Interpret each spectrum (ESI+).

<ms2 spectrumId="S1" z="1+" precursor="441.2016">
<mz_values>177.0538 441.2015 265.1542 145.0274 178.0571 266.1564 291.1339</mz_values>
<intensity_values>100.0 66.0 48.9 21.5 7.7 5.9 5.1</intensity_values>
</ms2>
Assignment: Diferuloyl putrescine, C24H28N2O6, [M+H]+, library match (level 2). SMILES COc1cc(C=CC(=O)NCCCCNC(=O)C=Cc2ccc(O)c(OC)c2)ccc1O. Belongs to Benzenoids > Phenols. Eluted at 204 s.

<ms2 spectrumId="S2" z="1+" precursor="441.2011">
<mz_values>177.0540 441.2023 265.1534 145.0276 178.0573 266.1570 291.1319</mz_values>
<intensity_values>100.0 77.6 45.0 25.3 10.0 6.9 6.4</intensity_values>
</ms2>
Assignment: Neutral formula C24H28N2O6 ([M+H]+); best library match Diferuloyl putrescine, SMILES COc1cc(C=CC(=O)NCCCCNC(=O)C=Cc2ccc(O)c(OC)c2)ccc1O. Compound class: Phenols. Eluted at 205 s.

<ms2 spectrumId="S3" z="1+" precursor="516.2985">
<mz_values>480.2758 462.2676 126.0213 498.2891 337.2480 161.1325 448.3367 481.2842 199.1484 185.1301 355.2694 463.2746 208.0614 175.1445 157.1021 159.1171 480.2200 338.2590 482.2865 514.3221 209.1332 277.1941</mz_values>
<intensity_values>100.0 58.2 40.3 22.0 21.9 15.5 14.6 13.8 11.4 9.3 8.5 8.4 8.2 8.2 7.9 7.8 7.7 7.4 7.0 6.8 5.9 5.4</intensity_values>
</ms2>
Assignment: [M+H]+ of C26H45NO7S: taurohyocholic acid, CC(CCC(=O)NCCS(=O)(=O)O)C1CCC2C3C(O)C(O)C4CC(O)CCC4(C)C3CCC12C, or an isomer much like it. Likely class: Steroids and steroid derivatives. Confidence 0.92. Eluted at 214 s.
Ranked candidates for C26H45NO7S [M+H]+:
taurohyocholic acid, CC(CCC(=O)NCCS(=O)(=O)O)C1CCC2C3C(O)C(O)C4CC(O)CCC4(C)C3CCC12C (0.28)
CC(CCC(=O)NCCS(=O)(=O)O)C1CCC2C3CC(O)C4CC(O)CCC4(C)C3CC(O)C12C (0.07)
CC(CCC(=O)NCCS(=O)(=O)O)C1CCC2C3(O)CCC4CC(O)CCC4(C)C3CC(O)C12C (0.05)
something else (0.60)

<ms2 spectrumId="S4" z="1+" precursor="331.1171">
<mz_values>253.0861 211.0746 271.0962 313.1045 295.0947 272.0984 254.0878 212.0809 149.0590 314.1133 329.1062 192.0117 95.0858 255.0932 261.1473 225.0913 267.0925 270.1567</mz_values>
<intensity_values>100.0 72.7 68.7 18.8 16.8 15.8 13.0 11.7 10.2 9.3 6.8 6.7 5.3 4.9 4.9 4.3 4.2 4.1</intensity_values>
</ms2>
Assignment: Likely formula C18H18O6 ([M+H]+, ion C18H19O6+). Confidence 0.87. Eluted at 217 s.
Ranked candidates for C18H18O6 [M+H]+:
O=C(O)CCc1ccc(O)c(-c2cc(CCC(=O)O)ccc2O)c1 (0.30)
O=C(O)CCc1ccc(Oc2cc(CCC(=O)O)ccc2O)cc1 (0.22)
something else (0.48)

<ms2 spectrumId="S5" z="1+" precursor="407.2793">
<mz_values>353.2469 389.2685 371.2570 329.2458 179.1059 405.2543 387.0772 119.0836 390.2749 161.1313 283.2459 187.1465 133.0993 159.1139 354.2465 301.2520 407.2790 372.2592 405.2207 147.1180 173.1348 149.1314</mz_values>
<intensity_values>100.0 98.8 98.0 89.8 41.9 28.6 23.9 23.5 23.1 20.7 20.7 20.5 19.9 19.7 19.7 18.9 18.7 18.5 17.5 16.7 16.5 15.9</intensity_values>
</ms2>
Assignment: Composition C24H39O5+; not identified further. Confidence 0.99. Eluted at 218 s.

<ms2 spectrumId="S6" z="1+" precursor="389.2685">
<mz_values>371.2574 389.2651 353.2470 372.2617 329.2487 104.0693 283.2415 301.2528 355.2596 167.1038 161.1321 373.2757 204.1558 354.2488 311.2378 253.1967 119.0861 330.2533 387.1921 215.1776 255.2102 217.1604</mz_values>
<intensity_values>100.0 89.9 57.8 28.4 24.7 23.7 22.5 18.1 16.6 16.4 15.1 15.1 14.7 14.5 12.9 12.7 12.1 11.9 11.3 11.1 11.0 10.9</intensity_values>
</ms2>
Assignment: Composition C24H37O4+; not identified further. Likely class: Steroids and steroid derivatives. Confidence 0.99. Eluted at 218 s.
Ranked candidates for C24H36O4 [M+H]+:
3,12-Diketocholanic acid, CC(CCC(=O)O)C1CCC2C3CCC4CC(=O)CCC4(C)C3CC(=O)C12C (0.24)
3,11-Dioxo-5beta-cholan-24-oic Acid, CC(CCC(=O)O)C1CCC2C3CCC4CC(=O)CCC4(C)C3C(=O)CC12C (0.05)
something else (0.71)

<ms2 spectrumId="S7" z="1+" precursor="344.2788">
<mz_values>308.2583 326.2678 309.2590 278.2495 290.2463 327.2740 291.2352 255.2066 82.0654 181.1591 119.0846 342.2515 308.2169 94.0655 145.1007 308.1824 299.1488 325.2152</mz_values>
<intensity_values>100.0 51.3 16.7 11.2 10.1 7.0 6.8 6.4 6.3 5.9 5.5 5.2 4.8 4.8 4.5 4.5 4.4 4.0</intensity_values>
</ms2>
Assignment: Composition C19H38NO4+; not identified further. Confidence 1.00. Eluted at 224 s.

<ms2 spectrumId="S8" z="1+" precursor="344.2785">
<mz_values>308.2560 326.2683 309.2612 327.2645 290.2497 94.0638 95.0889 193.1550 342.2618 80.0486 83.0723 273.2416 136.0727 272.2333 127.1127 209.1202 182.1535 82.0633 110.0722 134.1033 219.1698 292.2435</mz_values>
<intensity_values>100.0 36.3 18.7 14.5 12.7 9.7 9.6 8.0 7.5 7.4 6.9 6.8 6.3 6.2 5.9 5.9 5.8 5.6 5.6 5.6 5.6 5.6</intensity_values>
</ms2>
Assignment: Composition C19H38NO4+; not identified further. Confidence 0.95. Eluted at 225 s.

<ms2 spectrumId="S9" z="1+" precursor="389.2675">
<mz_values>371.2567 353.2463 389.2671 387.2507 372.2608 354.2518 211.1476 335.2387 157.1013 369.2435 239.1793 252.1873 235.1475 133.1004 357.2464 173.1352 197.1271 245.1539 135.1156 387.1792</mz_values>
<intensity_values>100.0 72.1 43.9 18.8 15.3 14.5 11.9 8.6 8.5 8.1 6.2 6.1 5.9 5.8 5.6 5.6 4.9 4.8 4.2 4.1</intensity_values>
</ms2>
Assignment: Composition C24H37O4+; not identified further. Likely class: Steroids and steroid derivatives. Confidence 1.00. Eluted at 231 s.

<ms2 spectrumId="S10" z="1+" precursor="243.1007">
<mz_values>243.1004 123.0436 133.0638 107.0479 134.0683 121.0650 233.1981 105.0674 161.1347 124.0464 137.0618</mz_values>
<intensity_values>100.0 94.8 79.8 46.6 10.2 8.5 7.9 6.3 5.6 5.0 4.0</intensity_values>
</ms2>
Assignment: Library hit: Equol; C15H14O3; [M+H]+; Oc1ccc(C2COc3cc(O)ccc3C2)cc1. Compound class: Phenylpropanoids and polyketides / Isoflavonoids. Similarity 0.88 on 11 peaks. Eluted at 239 s.

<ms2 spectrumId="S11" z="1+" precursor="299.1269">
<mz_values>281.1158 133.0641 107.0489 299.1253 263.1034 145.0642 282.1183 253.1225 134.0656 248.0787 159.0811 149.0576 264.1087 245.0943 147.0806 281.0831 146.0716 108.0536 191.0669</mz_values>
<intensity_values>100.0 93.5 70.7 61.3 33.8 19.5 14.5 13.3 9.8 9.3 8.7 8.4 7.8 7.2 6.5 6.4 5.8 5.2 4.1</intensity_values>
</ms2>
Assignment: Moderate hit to Enterolactone, O=C1OCC(Cc2cccc(O)c2)C1Cc1cccc(O)c1; C18H18O4 as [M+H]+. The formula is firmer than the structure. Belongs to Furanoid lignans. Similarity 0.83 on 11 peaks. Eluted at 246 s.

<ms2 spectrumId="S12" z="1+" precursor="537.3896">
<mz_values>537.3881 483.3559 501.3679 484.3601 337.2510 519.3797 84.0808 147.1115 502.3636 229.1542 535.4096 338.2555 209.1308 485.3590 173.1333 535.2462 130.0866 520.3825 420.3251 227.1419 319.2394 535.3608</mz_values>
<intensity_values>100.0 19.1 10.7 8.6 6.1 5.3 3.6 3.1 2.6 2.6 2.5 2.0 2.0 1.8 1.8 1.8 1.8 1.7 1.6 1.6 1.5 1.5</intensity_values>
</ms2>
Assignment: Formula C30H52N2O6, ion [M+H]+. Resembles Lys-CA (CC(CCC(=O)NC(CCCCN)C(=O)O)C1CCC2C3C(O)CC4CC(O)CCC4(C)C3CC(O)C12C) but not peak for peak; possibly an isomer. Eluted at 247 s.

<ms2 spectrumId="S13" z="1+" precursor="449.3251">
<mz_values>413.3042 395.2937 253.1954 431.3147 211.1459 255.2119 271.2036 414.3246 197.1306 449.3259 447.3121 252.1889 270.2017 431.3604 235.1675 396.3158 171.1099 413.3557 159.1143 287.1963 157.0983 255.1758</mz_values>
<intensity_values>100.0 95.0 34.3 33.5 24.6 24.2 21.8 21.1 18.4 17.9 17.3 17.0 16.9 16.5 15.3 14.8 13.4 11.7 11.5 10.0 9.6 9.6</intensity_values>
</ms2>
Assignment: Composition C27H45O5+; not identified further. Likely class: Steroids and steroid derivatives. Confidence 0.99. Eluted at 248 s.
Ranked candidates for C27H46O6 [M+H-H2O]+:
CC(CCCC(C)C1CCC2C3C(O)CC4CC(O)C(O)CC4(C)C3CC(O)C12C)C(=O)O (0.15)
something else (0.85)

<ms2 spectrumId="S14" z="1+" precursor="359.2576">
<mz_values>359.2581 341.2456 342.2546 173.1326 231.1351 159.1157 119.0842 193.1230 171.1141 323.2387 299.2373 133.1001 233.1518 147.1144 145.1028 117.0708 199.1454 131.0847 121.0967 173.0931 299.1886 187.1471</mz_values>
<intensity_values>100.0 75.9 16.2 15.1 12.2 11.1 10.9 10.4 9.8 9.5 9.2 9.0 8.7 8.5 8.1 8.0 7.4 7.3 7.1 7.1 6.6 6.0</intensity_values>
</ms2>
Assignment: Composition C23H35O3+; not identified further. Confidence 1.00. Eluted at 249 s.

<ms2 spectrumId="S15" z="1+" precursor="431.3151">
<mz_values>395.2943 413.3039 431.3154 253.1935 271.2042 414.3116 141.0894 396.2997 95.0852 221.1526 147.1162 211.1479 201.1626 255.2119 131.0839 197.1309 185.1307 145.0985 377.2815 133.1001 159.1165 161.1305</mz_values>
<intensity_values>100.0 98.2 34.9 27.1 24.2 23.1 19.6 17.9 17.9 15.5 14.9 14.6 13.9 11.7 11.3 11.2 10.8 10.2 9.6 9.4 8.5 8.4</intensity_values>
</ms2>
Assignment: Level 3: related to the [M+H-2H2O]+ ion of 5beta-Bufol, CC(CCCC(C)(O)CO)C1CCC2C3C(O)CC4CC(O)CCC4(C)C3CC(O)C12C, with +O -H2 (+13.9793 Da). That gives C27H43O4+. Treat the relationship as a lead only. Possibly an in-source product of S13. Eluted at 251 s.

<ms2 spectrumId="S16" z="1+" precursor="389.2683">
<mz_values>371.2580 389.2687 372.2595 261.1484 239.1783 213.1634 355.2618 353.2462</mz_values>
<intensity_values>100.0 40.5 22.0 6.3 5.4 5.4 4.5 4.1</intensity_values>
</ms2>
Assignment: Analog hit: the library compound | CC(CCCC(=O)O)C1CCC2C3C(O)CC4CC(O)CCC4(C)C3CC(O)C12C | [M+H-2H2O]+ | delta +1.9793 | +O -CH2. Ion formula C24H37O4+. The scaffold is a hypothesis. Eluted at 259 s.

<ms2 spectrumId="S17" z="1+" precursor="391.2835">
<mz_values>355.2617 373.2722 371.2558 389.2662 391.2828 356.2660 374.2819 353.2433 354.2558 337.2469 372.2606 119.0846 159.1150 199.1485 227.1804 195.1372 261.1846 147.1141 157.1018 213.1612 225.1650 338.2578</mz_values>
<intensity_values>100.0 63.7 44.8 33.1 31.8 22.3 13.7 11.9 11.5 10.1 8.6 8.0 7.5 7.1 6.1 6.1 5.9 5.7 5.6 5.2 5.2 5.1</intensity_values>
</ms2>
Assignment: Composition C24H39O4+; not identified further. Likely class: Steroids and steroid derivatives. Confidence 1.00. Eluted at 265 s.

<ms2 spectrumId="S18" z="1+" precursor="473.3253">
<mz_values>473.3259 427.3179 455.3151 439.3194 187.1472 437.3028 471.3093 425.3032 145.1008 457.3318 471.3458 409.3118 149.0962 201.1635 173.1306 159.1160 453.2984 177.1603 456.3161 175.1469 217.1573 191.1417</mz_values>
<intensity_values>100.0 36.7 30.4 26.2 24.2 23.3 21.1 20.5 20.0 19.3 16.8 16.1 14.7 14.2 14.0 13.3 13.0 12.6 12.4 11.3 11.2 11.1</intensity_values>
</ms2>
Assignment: Composition C29H45O5+; not identified further. Confidence 1.00. Eluted at 312 s.

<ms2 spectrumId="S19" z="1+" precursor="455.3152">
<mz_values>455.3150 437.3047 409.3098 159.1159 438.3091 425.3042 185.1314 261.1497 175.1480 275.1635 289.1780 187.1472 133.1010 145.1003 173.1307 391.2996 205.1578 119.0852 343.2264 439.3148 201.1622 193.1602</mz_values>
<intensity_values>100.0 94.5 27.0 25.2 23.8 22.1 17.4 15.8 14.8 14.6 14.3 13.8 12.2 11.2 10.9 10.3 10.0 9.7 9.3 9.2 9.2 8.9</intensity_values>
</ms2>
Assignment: Composition C29H43O4+; not identified further. Confidence 1.00. Eluted at 313 s.

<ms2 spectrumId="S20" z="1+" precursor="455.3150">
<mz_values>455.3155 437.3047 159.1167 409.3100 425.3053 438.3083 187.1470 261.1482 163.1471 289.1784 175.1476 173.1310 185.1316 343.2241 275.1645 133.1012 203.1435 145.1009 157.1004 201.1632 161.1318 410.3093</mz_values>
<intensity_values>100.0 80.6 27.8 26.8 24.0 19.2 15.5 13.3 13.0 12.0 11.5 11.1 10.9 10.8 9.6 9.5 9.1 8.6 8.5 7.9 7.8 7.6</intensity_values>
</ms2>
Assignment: Composition C29H43O4+; not identified further. Confidence 1.00. Eluted at 314 s.

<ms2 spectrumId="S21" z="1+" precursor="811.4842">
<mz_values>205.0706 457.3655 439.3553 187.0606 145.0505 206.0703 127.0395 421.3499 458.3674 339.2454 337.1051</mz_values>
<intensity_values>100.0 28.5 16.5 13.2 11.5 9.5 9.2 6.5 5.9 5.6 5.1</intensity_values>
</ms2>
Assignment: Likely formula C43H70O14 ([M+H]+, ion C43H71O14+). Likely class: Prenol lipids. Confidence 0.90. Eluted at 335 s.

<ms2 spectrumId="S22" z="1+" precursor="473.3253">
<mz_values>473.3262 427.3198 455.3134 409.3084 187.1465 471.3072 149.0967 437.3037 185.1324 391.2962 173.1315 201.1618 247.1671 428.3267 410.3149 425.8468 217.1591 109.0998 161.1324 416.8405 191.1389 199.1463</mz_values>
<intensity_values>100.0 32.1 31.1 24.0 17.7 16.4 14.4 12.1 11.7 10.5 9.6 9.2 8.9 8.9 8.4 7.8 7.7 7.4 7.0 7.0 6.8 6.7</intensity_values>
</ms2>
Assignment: Composition C29H45O5+; not identified further. Confidence 1.00. Eluted at 342 s.

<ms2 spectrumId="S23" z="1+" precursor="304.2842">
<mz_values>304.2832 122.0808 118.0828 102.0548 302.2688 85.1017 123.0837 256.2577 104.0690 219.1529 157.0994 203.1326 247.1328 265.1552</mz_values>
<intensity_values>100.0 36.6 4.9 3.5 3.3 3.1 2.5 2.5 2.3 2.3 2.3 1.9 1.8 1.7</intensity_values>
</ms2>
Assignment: Composition C17H38NO3+; not identified further. Confidence 0.92. Eluted at 343 s.

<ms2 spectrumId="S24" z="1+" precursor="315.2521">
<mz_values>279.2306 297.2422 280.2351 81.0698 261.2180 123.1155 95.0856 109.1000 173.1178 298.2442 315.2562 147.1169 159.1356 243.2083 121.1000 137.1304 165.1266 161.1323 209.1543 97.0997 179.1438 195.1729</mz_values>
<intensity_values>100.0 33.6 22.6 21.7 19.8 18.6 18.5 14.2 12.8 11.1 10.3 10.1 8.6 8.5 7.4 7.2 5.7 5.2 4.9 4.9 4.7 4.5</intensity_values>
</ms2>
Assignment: Composition C18H35O4+; not identified further. Confidence 1.00. Eluted at 347 s.

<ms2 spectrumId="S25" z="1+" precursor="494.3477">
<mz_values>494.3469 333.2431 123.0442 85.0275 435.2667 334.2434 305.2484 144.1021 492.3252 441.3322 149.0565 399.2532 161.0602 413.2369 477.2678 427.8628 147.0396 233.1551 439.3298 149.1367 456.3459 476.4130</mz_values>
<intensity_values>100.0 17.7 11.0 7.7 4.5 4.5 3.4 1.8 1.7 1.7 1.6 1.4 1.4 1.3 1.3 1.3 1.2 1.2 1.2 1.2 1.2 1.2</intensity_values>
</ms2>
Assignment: Lipid: CAR 21:4;O2 (C28H47NO6, [M+H]+). The places of the oxygens and of any double bond are not determined. Eluted at 348 s.

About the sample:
Source: Mus musculus
MS platform: Bruker impact HD (Q-TOF)
Preparation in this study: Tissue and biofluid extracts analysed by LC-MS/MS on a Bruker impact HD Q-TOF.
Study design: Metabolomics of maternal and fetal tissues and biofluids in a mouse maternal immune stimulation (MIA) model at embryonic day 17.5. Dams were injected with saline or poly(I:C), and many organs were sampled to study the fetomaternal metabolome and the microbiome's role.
Treatment: saline (vehicle control)
Time: embryonic day 17.5
Material: feces
Title: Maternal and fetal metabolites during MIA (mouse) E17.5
